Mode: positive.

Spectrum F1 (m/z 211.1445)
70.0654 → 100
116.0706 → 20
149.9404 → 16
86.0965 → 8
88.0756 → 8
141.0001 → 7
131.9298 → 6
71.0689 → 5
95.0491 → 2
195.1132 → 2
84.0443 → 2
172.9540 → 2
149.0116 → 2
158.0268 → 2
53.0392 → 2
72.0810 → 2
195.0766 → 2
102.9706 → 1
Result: Ion formula C11H19N2O2+; adduct and structure open. Class: Carboxylic acids and derivatives. Possibly formed in the source. (p = 0.99). Eluted at 95 s.
Fragment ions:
- 116.0706 = C5H10NO2+ (loss of C6H9N)
- 88.0756 = C4H10NO+ (loss of C7H9NO)
- 86.0965 = C5H12N+ (loss of C6H7NO2)
- 70.0654 = C4H8N+ (loss of C7H11NO2)

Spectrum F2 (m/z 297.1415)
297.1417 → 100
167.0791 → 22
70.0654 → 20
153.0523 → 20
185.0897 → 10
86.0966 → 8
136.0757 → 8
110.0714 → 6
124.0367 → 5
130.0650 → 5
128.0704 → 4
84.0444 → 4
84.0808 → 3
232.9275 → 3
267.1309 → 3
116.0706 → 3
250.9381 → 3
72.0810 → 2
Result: C12H22N2NaO5+; most likely C12H22N2O5 as [M+Na]+. No structure assigned. Class: Carboxylic acids and derivatives. This ion alone may not settle the call. (p = 0.91). Eluted at 89 s.
Fragment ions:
- 297.1417 = precursor
- 267.1309 = C11H20N2NaO4+ (loss of CH2O)
- 185.0897 = C6H14N2NaO3+ (loss of C6H8O2)
- 167.0791 = C6H12N2NaO2+ (loss of C6H10O3)
- 153.0523 = C6H10NaO3+ (loss of C6H12N2O2)
- 136.0757 = C8H10NO+ (loss of C4H12NNaO4)
- 130.0650 = C9H8N+ (loss of C3H14NNaO5)
- 128.0704 = C6H10NO2+ (loss of C6H12NNaO3)
- 124.0367 = C4H7NNaO2+ (loss of C8H15NO3)
- 116.0706 = C5H10NO2+ (loss of C7H12NNaO3)
- 86.0966 = C5H12N+
- 84.0808 = C5H10N+
- 84.0444 = C4H6NO+
- 72.0810 = C4H10N+
- 70.0654 = C4H8N+

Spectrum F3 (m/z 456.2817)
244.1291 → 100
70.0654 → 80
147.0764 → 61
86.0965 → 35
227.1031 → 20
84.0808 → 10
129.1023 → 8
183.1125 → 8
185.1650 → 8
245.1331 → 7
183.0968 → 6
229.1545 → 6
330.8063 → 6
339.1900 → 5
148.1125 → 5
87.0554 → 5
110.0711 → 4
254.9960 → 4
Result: C21H38N5O6+; most likely C21H37N5O6 as [M+H]+. No structure assigned. (p = 0.98). Eluted at 171 s.
Structure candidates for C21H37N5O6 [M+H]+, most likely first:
- CC(C)CC(N)C(=O)NC(C(=O)N1CCCC1C(=O)NC(CCC(N)=O)C(=O)O)C(C)C (in silico) 7%
- CCC(C)C(N)C(=O)NC(C(=O)N1CCCC1C(=O)NC(CCC(N)=O)C(=O)O)C(C)C (in silico) 4%
- something else 89%
Fragment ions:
- 244.1291 = C10H18N3O4+
- 229.1545 = C11H21N2O3+
- 227.1031 = C10H15N2O4+
- 185.1650 = C10H21N2O+
- 183.1125 = C9H15N2O2+
- 183.0968 = C5H15N2O5+
- 148.1125 = C10H14N+
- 147.0764 = C5H11N2O3+
- 129.1023 = C6H13N2O+
- 110.0711 = C5H8N3+
- 87.0554 = C3H7N2O+
- 86.0965 = C5H12N+
- 84.0808 = C5H10N+
- 70.0654 = C4H8N+

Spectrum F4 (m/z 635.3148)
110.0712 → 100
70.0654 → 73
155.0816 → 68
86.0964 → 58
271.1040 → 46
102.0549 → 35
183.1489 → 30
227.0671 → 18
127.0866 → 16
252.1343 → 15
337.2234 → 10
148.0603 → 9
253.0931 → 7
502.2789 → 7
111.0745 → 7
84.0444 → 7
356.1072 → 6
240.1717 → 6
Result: C28H43N8O9+; most likely C28H42N8O9 as [M+H]+. No structure assigned. Class: Polypeptides. (p = 0.94). Eluted at 125 s.
Fragment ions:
- 253.0931 = C10H13N4O4+
- 252.1343 = C12H18N3O3+
- 183.1489 = C10H19N2O+
- 155.0816 = C7H11N2O2+
- 148.0603 = C5H10NO4+
- 127.0866 = C6H11N2O+
- 110.0712 = C5H8N3+
- 102.0549 = C4H8NO2+
- 86.0964 = C5H12N+
- 84.0444 = C4H6NO+
- 70.0654 = C4H8N+

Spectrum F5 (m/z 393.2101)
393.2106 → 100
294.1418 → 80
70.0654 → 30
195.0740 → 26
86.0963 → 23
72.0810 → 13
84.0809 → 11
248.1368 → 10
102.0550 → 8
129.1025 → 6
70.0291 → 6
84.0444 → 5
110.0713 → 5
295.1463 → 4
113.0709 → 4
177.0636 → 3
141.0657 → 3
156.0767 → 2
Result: C17H30N4NaO5+; most likely C17H30N4O5 as [M+Na]+. No structure assigned. (p = 0.93). Eluted at 178 s.
Structure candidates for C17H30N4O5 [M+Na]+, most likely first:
- CC(C)C(NC(=O)C(NC(=O)C1CCCN1C(=O)CN)C(C)C)C(=O)O (in silico) 6%
- CC(C)C(NC(=O)C(NC(=O)CNC(=O)C1CCCN1)C(C)C)C(=O)O (in silico) 6%
- CC(C)C(N)C(=O)N1CCCC1C(=O)NCC(=O)NC(C(=O)O)C(C)C 6%
- something else 82%
Fragment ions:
- 393.2106 = precursor
- 294.1418 = C12H21N3NaO4+ (loss of C5H9NO)
- 248.1368 = C11H19N3NaO2+ (loss of C6H11NO3)
- 195.0740 = C7H12N2NaO3+ (loss of C10H18N2O2)
- 129.1025 = C6H13N2O+
- 113.0709 = C5H9N2O+
- 110.0713 = C5H8N3+
- 102.0550 = C4H8NO2+
- 86.0963 = C5H12N+
- 84.0809 = C5H10N+
- 84.0444 = C4H6NO+
- 72.0810 = C4H10N+
- 70.0654 = C4H8N+
- 70.0291 = C3H4NO+

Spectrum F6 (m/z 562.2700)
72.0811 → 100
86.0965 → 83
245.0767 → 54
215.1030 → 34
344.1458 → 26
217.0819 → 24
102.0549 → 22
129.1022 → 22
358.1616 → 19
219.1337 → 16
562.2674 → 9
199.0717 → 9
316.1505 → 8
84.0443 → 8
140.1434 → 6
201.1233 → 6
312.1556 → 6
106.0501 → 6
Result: C23H40N5O11+; most likely C23H39N5O11 as [M+H]+. No structure assigned. (p = 0.93). Eluted at 96 s.
Fragment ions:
- 562.2674 = precursor
- 358.1616 = C15H24N3O7+
- 344.1458 = C14H22N3O7+
- 316.1505 = C13H22N3O6+
- 312.1556 = C14H22N3O5+
- 245.0767 = C9H13N2O6+
- 219.1337 = C9H19N2O4+
- 217.0819 = C8H13N2O5+
- 215.1030 = C9H15N2O4+
- 201.1233 = C9H17N2O3+
- 199.0717 = C8H11N2O4+
- 140.1434 = C9H18N+
- 129.1022 = C6H13N2O+
- 106.0501 = C3H8NO3+
- 102.0549 = C4H8NO2+
- 86.0965 = C5H12N+
- 84.0443 = C4H6NO+
- 72.0811 = C4H10N+

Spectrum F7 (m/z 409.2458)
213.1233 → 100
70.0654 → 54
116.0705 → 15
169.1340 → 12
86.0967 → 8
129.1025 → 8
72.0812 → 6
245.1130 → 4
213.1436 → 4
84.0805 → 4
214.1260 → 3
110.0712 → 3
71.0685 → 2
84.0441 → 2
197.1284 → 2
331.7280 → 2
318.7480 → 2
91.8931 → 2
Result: C20H33N4O5+; most likely C20H32N4O5 as [M+H]+. No structure assigned. (p = 0.99). Eluted at 98 s.
Structure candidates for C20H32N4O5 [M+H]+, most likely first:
- CC(C)C(N)C(=O)N1CCCC1C(=O)N1CCCC1C(=O)N1CCCC1C(=O)O (in silico) 8%
- CC(C)C(NC(=O)C1CCCN1)C(=O)N1CCCC1C(=O)N1CCCC1C(=O)O (in silico) 7%
- something else 85%
Fragment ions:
- 213.1233 = C10H17N2O3+ (loss of C10H16N2O2)
- 169.1340 = C9H17N2O+
- 129.1025 = C6H13N2O+
- 116.0705 = C5H10NO2+
- 86.0967 = C5H12N+
- 72.0812 = C4H10N+
- 70.0654 = C4H8N+

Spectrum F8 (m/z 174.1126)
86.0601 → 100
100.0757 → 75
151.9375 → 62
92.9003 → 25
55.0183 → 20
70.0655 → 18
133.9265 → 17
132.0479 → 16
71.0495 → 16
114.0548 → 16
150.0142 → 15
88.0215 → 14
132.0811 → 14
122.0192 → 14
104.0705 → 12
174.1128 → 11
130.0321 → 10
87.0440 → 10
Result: C8H16NO3+; most likely C8H15NO3 as [M+H]+. No structure assigned. (p = 0.94). Eluted at 97 s.
Fragment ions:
- 174.1128 = precursor
- 114.0548 = C5H8NO2+ (loss of C3H8O)
- 104.0705 = C4H10NO2+ (loss of C4H6O)
- 100.0757 = C5H10NO+ (loss of C3H6O2)
- 87.0440 = C4H7O2+ (loss of C4H9NO)
- 86.0601 = C4H8NO+ (loss of C4H8O2)
- 71.0495 = C4H7O+ (loss of C4H9NO2)
- 70.0655 = C4H8N+ (loss of C4H8O3)
- 55.0183 = C3H3O+ (loss of C5H13NO2)

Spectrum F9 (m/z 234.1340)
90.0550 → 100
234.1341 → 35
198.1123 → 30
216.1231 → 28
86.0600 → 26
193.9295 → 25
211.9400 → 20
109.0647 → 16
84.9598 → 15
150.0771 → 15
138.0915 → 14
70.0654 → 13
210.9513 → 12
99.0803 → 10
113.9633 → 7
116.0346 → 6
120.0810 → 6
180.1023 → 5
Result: C10H20NO5+; most likely C10H19NO5 as [M+H]+. No structure assigned. (p = 0.98). Eluted at 113 s.
Structure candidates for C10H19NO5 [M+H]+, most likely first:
- CC(O)C(C)(C)C(O)C(=O)NCCC(=O)O 17%
- something else 83%
Fragment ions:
- 234.1341 = precursor
- 216.1231 = C10H18NO4+ (loss of H2O)
- 198.1123 = C10H16NO3+ (loss of 2 H2O)
- 180.1023 = C10H14NO2+ (loss of 3 H2O)
- 138.0915 = C8H12NO+ (loss of C2H8O4)
- 120.0810 = C8H10N+ (loss of C2H10O5)
- 116.0346 = C4H6NO3+ (loss of C6H14O2)
- 109.0647 = C7H9O+ (loss of C3H11NO4)
- 99.0803 = C6H11O+ (loss of C4H9NO4)
- 90.0550 = C3H8NO2+ (loss of C7H12O3)
- 86.0600 = C4H8NO+ (loss of C6H12O4)
- 70.0654 = C4H8N+ (loss of C6H12O5)

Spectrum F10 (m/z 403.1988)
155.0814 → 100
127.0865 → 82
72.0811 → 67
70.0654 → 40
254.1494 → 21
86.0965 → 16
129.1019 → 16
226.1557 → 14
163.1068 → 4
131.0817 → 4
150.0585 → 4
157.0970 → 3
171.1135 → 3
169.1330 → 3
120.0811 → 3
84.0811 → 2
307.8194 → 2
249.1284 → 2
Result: C17H31N4O5S+; most likely C17H30N4O5S as [M+H]+. No structure assigned. Class: Polypeptides. (p = 0.94). Eluted at 172 s.
Structure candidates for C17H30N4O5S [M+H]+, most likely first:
- CSCCC(NC(=O)C(NC(=O)C1CCCN1C(=O)CN)C(C)C)C(=O)O (in silico) 20%
- something else 80%
Fragment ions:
- 254.1494 = C12H20N3O3+ (loss of C5H11NO2S)
- 226.1557 = C11H20N3O2+ (loss of C6H11NO3S)
- 163.1068 = C6H15N2O3+
- 155.0814 = C7H11N2O2+
- 129.1019 = C6H13N2O+
- 127.0865 = C6H11N2O+
- 86.0965 = C5H12N+
- 72.0811 = C4H10N+
- 70.0654 = C4H8N+

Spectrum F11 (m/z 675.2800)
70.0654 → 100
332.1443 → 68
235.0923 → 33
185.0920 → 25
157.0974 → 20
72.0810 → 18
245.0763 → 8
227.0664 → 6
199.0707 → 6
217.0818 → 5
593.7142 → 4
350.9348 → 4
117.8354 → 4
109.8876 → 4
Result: C27H43N6O14+; most likely C27H42N6O14 as [M+H]+. No structure assigned. (p = 0.91). Eluted at 101 s.
Structure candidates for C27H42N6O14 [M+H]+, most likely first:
- CC(C)C(NC(=O)C(CC(=O)O)NC(=O)C(N)CCC(=O)O)C(=O)N1CCCC1C(=O)NC(CO)C(=O)NC(CCC(=O)O)C(=O)O (in silico) 10%
- something else 90%
Fragment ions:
- 245.0763 = C9H13N2O6+
- 235.0923 = C8H15N2O6+
- 227.0664 = C9H11N2O5+
- 217.0818 = C8H13N2O5+
- 199.0707 = C8H11N2O4+
- 185.0920 = C8H13N2O3+
- 157.0974 = C7H13N2O2+
- 72.0810 = C4H10N+
- 70.0654 = C4H8N+

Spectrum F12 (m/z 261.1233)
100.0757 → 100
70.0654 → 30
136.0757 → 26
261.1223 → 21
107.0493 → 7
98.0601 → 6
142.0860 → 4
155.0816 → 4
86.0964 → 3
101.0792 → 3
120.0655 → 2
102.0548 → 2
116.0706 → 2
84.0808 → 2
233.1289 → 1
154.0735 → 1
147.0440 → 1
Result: Ion formula C14H17N2O3+; adduct and structure open. Class: Carboxylic acids and derivatives. (p = 1.00). Eluted at 159 s.
Fragment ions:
- 261.1223 = precursor
- 142.0860 = C7H12NO2+ (loss of C7H5NO)
- 136.0757 = C8H10NO+ (loss of C6H7NO2)
- 107.0493 = C7H7O+ (loss of C7H10N2O2)
- 100.0757 = C5H10NO+ (loss of C9H7NO2)
- 98.0601 = C5H8NO+ (loss of C9H9NO2)
- 70.0654 = C4H8N+ (loss of C10H9NO3)

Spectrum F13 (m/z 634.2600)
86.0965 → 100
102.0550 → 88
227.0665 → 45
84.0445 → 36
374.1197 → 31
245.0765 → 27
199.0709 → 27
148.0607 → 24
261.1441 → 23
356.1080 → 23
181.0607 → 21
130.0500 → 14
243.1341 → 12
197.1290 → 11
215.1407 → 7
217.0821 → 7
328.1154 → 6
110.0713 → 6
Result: C25H40N5O14+; most likely C25H39N5O14 as [M+H]+. No structure assigned. Class: Polypeptides. (p = 0.93). Eluted at 92 s.
Structure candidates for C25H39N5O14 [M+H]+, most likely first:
- CC(C)CC(NC(=O)C(CCC(=O)O)NC(=O)C(CC(=O)O)NC(=O)C(N)CCC(=O)O)C(=O)NC(CCC(=O)O)C(=O)O (in silico) 12%
- CC(C)CC(NC(=O)C(CCC(=O)O)NC(=O)C(CCC(=O)O)NC(=O)C(CCC(=O)O)NC(=O)C(N)CC(=O)O)C(=O)O 4%
- something else 84%
Fragment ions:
- 374.1197 = C14H20N3O9+
- 356.1080 = C14H18N3O8+
- 261.1441 = C11H21N2O5+
- 245.0765 = C9H13N2O6+
- 243.1341 = C11H19N2O4+
- 227.0665 = C9H11N2O5+
- 217.0821 = C8H13N2O5+
- 199.0709 = C8H11N2O4+
- 197.1290 = C10H17N2O2+
- 181.0607 = C8H9N2O3+
- 148.0607 = C5H10NO4+
- 130.0500 = C5H8NO3+
- 110.0713 = C5H8N3+
- 102.0550 = C4H8NO2+
- 86.0965 = C5H12N+
- 84.0445 = C4H6NO+

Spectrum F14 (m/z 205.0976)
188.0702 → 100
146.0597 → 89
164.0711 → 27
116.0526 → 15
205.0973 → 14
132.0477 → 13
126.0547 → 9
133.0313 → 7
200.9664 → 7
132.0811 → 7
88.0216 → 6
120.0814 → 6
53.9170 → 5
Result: Ion formula C11H13N2O2+; adduct and structure open. (p = 0.99). Eluted at 142 s.
Fragment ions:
- 205.0973 = precursor
- 188.0702 = C11H10NO2+ (loss of NH3)
- 164.0711 = C9H10NO2+ (loss of C2H3N)
- 146.0597 = C9H8NO+ (loss of C2H5NO)
- 132.0811 = C9H10N+ (loss of C2H3NO2)
- 126.0547 = C6H8NO2+ (loss of C5H5N)
- 120.0814 = C8H10N+ (loss of C3H3NO2)

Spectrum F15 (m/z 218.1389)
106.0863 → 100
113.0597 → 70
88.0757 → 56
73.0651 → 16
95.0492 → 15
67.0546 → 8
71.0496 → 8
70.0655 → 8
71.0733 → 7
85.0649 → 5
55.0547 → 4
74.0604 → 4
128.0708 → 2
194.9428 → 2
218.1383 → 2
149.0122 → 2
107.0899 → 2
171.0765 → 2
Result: Ion formula C10H20NO4+; adduct and structure open. (p = 1.00). Eluted at 172 s.
Fragment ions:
- 218.1383 = precursor
- 113.0597 = C6H9O2+ (loss of C4H11NO2)
- 106.0863 = C4H12NO2+ (loss of C6H8O2)
- 95.0492 = C6H7O+ (loss of C4H13NO3)
- 88.0757 = C4H10NO+ (loss of C6H10O3)
- 85.0649 = C5H9O+ (loss of C5H11NO3)
- 73.0651 = C4H9O+ (loss of C6H11NO3)
- 71.0496 = C4H7O+ (loss of C6H13NO3)
- 70.0655 = C4H8N+ (loss of C6H12O4)
- 67.0546 = C5H7+ (loss of C5H13NO4)
- 55.0547 = C4H7+ (loss of C6H13NO4)

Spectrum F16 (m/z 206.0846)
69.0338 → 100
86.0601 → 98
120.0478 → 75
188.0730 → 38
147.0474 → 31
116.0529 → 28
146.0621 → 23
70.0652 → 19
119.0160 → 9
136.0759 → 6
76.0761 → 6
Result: C8H16NO3S+; most likely C8H15NO3S as [M+H]+. No structure assigned. (p = 0.97). Eluted at 174 s.
Fragment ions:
- 188.0730 = C8H14NO2S+ (loss of H2O)
- 147.0474 = C6H11O2S+ (loss of C2H5NO)
- 136.0759 = C8H10NO+ (loss of H6O2S)
- 120.0478 = C4H10NOS+ (loss of C4H6O2)
- 119.0160 = C4H7O2S+ (loss of C4H9NO)
- 116.0529 = C5H10NS+ (loss of C3H6O3)
- 86.0601 = C4H8NO+ (loss of C4H8O2S)
- 76.0761 = C3H10NO+ (loss of C5H6O2S)
- 70.0652 = C4H8N+ (loss of C4H8O3S)
- 69.0338 = C4H5O+ (loss of C4H11NO2S)

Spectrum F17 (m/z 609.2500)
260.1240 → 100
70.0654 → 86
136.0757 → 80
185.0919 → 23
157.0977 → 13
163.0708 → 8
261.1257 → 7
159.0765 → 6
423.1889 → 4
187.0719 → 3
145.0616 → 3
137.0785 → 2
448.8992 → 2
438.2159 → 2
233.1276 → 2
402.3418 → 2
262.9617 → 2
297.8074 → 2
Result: C26H37N6O11+; most likely C26H36N6O11 as [M+H]+. No structure assigned. (p = 0.96). Eluted at 100 s.
Fragment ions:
- 260.1240 = C10H18N3O5+
- 185.0919 = C8H13N2O3+
- 163.0708 = C5H11N2O4+
- 159.0765 = C6H11N2O3+
- 157.0977 = C7H13N2O2+
- 136.0757 = C8H10NO+
- 70.0654 = C4H8N+

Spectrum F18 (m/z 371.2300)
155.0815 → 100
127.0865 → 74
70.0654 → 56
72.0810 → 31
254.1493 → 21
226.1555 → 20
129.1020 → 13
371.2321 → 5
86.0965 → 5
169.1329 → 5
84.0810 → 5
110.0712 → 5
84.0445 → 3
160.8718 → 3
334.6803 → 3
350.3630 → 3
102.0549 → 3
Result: C17H31N4O5+; most likely C17H30N4O5 as [M+H]+. No structure assigned. Class: Polypeptides. (p = 0.96). Eluted at 168 s.
Structure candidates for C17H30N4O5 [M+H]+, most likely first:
- CC(C)C(NC(=O)C(NC(=O)C1CCCN1C(=O)CN)C(C)C)C(=O)O (in silico) 22%
- something else 78%
Fragment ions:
- 371.2321 = precursor
- 254.1493 = C12H20N3O3+ (loss of C5H11NO2)
- 226.1555 = C11H20N3O2+ (loss of C6H11NO3)
- 169.1329 = C9H17N2O+
- 155.0815 = C7H11N2O2+
- 129.1020 = C6H13N2O+
- 127.0865 = C6H11N2O+
- 110.0712 = C5H8N3+
- 86.0965 = C5H12N+
- 84.0810 = C5H10N+
- 72.0810 = C4H10N+
- 70.0654 = C4H8N+

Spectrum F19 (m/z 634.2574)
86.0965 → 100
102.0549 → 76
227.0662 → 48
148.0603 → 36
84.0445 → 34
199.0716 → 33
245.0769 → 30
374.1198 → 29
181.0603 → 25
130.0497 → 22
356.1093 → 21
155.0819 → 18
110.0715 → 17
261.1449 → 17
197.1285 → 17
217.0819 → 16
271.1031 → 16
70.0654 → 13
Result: C25H40N5O14+; most likely C25H39N5O14 as [M+H]+. No structure assigned. (p = 0.92). Eluted at 123 s.
Structure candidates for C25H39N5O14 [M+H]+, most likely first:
- CC(C)CC(NC(=O)C(CCC(=O)O)NC(=O)C(CC(=O)O)NC(=O)C(N)CCC(=O)O)C(=O)NC(CCC(=O)O)C(=O)O (in silico) 12%
- CC(C)CC(NC(=O)C(CCC(=O)O)NC(=O)C(CCC(=O)O)NC(=O)C(CCC(=O)O)NC(=O)C(N)CC(=O)O)C(=O)O 4%
- something else 84%
Fragment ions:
- 374.1198 = C14H20N3O9+
- 356.1093 = C14H18N3O8+
- 261.1449 = C11H21N2O5+
- 245.0769 = C9H13N2O6+
- 227.0662 = C9H11N2O5+
- 217.0819 = C8H13N2O5+
- 199.0716 = C8H11N2O4+
- 197.1285 = C10H17N2O2+
- 181.0603 = C8H9N2O3+
- 155.0819 = C7H11N2O2+
- 148.0603 = C5H10NO4+
- 130.0497 = C5H8NO3+
- 110.0715 = C5H8N3+
- 102.0549 = C4H8NO2+
- 86.0965 = C5H12N+
- 84.0445 = C4H6NO+
- 70.0654 = C4H8N+

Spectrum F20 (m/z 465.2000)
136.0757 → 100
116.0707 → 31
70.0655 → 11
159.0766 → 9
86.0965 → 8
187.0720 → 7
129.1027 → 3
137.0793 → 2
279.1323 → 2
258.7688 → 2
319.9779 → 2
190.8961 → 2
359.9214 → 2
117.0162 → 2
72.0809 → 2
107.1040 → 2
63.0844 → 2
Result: Ion formula C21H29N4O8+; adduct and structure open. (p = 1.00). Eluted at 136 s.
Fragment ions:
- 187.0720 = C7H11N2O4+
- 159.0766 = C6H11N2O3+
- 136.0757 = C8H10NO+
- 116.0707 = C5H10NO2+
- 86.0965 = C5H12N+
- 70.0655 = C4H8N+

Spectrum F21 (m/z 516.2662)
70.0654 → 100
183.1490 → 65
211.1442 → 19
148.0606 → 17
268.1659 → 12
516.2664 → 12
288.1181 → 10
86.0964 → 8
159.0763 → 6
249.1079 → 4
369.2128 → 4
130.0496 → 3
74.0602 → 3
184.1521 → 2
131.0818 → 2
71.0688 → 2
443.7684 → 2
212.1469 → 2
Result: C22H38N5O9+; most likely C22H37N5O9 as [M+H]+. No structure assigned. Class: Polypeptides. (p = 0.96). Eluted at 96 s.
Fragment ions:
- 516.2664 = precursor
- 288.1181 = C11H18N3O6+
- 268.1659 = C13H22N3O3+
- 211.1442 = C11H19N2O2+
- 183.1490 = C10H19N2O+
- 159.0763 = C6H11N2O3+
- 148.0606 = C5H10NO4+
- 86.0964 = C5H12N+
- 70.0654 = C4H8N+

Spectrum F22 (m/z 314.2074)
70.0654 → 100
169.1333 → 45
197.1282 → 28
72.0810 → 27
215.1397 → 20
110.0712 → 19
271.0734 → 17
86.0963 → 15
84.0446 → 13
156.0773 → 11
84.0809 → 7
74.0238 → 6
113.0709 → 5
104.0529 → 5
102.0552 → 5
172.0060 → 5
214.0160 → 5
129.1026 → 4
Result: C15H28N3O4+; most likely C15H27N3O4 as [M+H]+. No structure assigned. (p = 0.95). Eluted at 122 s.
Structure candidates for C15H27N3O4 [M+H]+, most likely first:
- Val-Pro-Val, CC(C)C(N)C(=O)N1CCCC1C(=O)NC(C(=O)O)C(C)C 22%
- Pro-Val-Val, CC(C)C(NC(=O)C(NC(=O)C1CCCN1)C(C)C)C(=O)O 8%
- Val-Val-Pro, CC(C)C(N)C(=O)NC(C(=O)N1CCCC1C(=O)O)C(C)C 6%
- something else 64%
Fragment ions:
- 215.1397 = C10H19N2O3+ (loss of C5H9NO)
- 197.1282 = C10H17N2O2+ (loss of C5H11NO2)
- 169.1333 = C9H17N2O+ (loss of C6H11NO3)
- 156.0773 = C6H10N3O2+ (loss of C9H18O2)
- 129.1026 = C6H13N2O+ (loss of C9H15NO3)
- 113.0709 = C5H9N2O+
- 110.0712 = C5H8N3+
- 102.0552 = C4H8NO2+
- 86.0963 = C5H12N+
- 84.0809 = C5H10N+
- 84.0446 = C4H6NO+
- 74.0238 = C2H4NO2+
- 72.0810 = C4H10N+
- 70.0654 = C4H8N+

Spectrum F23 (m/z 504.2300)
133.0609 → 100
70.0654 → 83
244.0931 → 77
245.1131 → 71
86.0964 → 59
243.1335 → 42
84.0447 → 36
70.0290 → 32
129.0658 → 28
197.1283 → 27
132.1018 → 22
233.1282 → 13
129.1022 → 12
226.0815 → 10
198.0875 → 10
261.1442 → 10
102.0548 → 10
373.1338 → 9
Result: C20H34N5O10+; most likely C20H33N5O10 as [M+H]+. No structure assigned. (p = 0.95). Eluted at 112 s.
Fragment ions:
- 373.1338 = C14H21N4O8+ (loss of C6H13NO2)
- 261.1442 = C11H21N2O5+
- 245.1131 = C10H17N2O5+
- 244.0931 = C9H14N3O5+
- 243.1335 = C11H19N2O4+
- 233.1282 = C13H17N2O2+
- 226.0815 = C9H12N3O4+
- 198.0875 = C8H12N3O3+
- 197.1283 = C10H17N2O2+
- 133.0609 = C4H9N2O3+
- 132.1018 = C6H14NO2+
- 129.1022 = C6H13N2O+
- 129.0658 = C5H9N2O2+
- 102.0548 = C4H8NO2+
- 86.0964 = C5H12N+
- 84.0447 = C4H6NO+
- 70.0654 = C4H8N+
- 70.0290 = C3H4NO+

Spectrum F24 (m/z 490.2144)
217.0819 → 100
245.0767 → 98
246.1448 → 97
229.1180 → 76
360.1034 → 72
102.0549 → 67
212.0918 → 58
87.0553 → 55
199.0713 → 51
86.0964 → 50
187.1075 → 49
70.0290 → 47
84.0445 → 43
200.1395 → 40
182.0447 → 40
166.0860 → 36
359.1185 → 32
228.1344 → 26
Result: C19H32N5O10+; most likely C19H31N5O10 as [M+H]+. No structure assigned. Class: Polypeptides. (p = 0.99). Eluted at 98 s.
Fragment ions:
- 360.1034 = C13H18N3O9+ (loss of C6H14N2O)
- 359.1185 = C13H19N4O8+ (loss of C6H13NO2)
- 246.1448 = C10H20N3O4+
- 245.0767 = C9H13N2O6+
- 229.1180 = C10H17N2O4+
- 228.1344 = C10H18N3O3+
- 217.0819 = C8H13N2O5+
- 212.0918 = C10H14NO4+
- 200.1395 = C9H18N3O2+
- 199.0713 = C8H11N2O4+
- 187.1075 = C8H15N2O3+
- 182.0447 = C8H8NO4+
- 166.0860 = C9H12NO2+
- 102.0549 = C4H8NO2+
- 87.0553 = C3H7N2O+
- 86.0964 = C5H12N+
- 84.0445 = C4H6NO+
- 70.0290 = C3H4NO+

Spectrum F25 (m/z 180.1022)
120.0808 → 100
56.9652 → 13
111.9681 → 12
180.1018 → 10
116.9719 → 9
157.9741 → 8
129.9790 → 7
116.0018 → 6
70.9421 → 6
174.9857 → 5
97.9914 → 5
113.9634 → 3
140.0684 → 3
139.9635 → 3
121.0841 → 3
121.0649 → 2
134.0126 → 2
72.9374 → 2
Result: Best structure, with high confidence: Methyl l-phenylalaninate, COC(=O)C(N)Cc1ccccc1 (C10H13NO2, [M+H]+). Class: Carboxylic acids and derivatives. (p = 0.92). Eluted at 132 s.
Structure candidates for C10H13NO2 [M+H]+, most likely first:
- Methyl l-phenylalaninate, COC(=O)C(N)Cc1ccccc1 92%
- something else 8%
Fragment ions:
- 180.1018 = precursor
- 120.0808 = C8H10N+ phenylalanine immonium

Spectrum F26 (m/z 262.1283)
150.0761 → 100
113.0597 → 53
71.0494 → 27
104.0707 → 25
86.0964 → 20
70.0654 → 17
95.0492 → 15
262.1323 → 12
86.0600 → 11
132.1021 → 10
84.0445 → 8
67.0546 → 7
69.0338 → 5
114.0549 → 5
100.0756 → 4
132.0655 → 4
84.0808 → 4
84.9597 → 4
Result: Formula only (level 4): C11H19NO6, [M+H]+. Eluted at 106 s.
Fragment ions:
- 150.0761 = C5H12NO4+ (loss of C6H8O2)
- 132.1021 = C6H14NO2+ (loss of C5H6O4)
- 114.0549 = C5H8NO2+ (loss of C6H12O4)
- 113.0597 = C6H9O2+ (loss of C5H11NO4)
- 104.0707 = C4H10NO2+ (loss of C7H10O4)
- 95.0492 = C6H7O+ (loss of C5H13NO5)
- 86.0964 = C5H12N+ (loss of C6H8O6)
- 86.0600 = C4H8NO+ (loss of C7H12O5)
- 84.0445 = C4H6NO+ (loss of C7H14O5)
- 71.0494 = C4H7O+ (loss of C7H13NO5)
- 70.0654 = C4H8N+ (loss of C7H12O6)
- 69.0338 = C4H5O+ (loss of C7H15NO5)
- 67.0546 = C5H7+ (loss of C6H13NO6)

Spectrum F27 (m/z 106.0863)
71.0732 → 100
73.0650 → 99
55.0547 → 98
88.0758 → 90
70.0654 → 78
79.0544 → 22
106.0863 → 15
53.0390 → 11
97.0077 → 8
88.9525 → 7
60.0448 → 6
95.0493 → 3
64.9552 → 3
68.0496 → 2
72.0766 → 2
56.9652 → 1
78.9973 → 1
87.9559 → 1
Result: C4H12NO2+; most likely C4H11NO2 as [M+H]+. No structure assigned. (p = 0.99). Eluted at 148 s.
Structure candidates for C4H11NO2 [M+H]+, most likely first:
- 3-(hydroxyamino)butan-2-ol, CC(O)C(C)NO 19%
- 1-(hydroxyamino)-2-methylpropan-1-ol, CC(C)C(O)NO 9%
- something else 72%
Fragment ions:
- 106.0863 = precursor
- 88.0758 = C4H10NO+ (loss of H2O)
- 70.0654 = C4H8N+ (loss of 2 H2O)
- 60.0448 = C2H6NO+ (loss of C2H6O)
- 53.0390 = C4H5+ (loss of 2 H2O + NH3)

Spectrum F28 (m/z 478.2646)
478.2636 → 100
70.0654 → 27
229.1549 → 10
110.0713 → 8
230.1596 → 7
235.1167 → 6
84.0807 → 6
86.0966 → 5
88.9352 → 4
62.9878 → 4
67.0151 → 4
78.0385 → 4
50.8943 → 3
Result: C21H37N5NaO6+; most likely C21H37N5O6 as [M+Na]+. No structure assigned. This ion alone may not settle the call. (p = 0.91). Eluted at 171 s.
Fragment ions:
- 478.2636 = precursor
- 230.1596 = C7H21N5NaO2+
- 229.1549 = C11H21N2O3+
- 110.0713 = C5H8N3+
- 86.0966 = C5H12N+
- 84.0807 = C5H10N+
- 70.0654 = C4H8N+
- 67.0151 = C2H4NaO+

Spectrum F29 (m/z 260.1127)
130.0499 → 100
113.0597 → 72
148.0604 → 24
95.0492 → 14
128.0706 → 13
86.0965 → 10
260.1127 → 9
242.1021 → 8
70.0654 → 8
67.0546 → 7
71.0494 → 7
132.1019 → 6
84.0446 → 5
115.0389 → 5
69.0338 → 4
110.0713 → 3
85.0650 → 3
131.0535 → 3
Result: C11H18NO6+; most likely C11H17NO6 as [M+H]+. No structure assigned. (p = 0.79). Eluted at 90 s.
Fragment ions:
- 260.1127 = precursor
- 242.1021 = C11H16NO5+ (loss of H2O)
- 148.0604 = C5H10NO4+ (loss of C6H8O2)
- 132.1019 = C6H14NO2+ (loss of C5H4O4)
- 130.0499 = C5H8NO3+ (loss of C6H10O3)
- 128.0706 = C6H10NO2+ (loss of C5H8O4)
- 115.0389 = C5H7O3+ (loss of C6H11NO3)
- 113.0597 = C6H9O2+ (loss of C5H9NO4)
- 95.0492 = C6H7O+ (loss of C5H11NO5)
- 86.0965 = C5H12N+ (loss of C6H6O6)
- 84.0446 = C4H6NO+ (loss of C7H12O5)
- 71.0494 = C4H7O+ (loss of C7H11NO5)
- 70.0654 = C4H8N+ (loss of C7H10O6)
- 69.0338 = C4H5O+ (loss of C7H13NO5)
- 67.0546 = C5H7+ (loss of C6H11NO6)

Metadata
Source: Escherichia coli
Instrument: Q Exactive
Preparation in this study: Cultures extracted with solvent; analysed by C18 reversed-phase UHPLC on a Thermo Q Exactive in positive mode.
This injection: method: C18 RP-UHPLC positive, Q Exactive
Dataset: cheese cultures - Jan 2018
Keywords: cheese, bacteria, fungi, untargeted
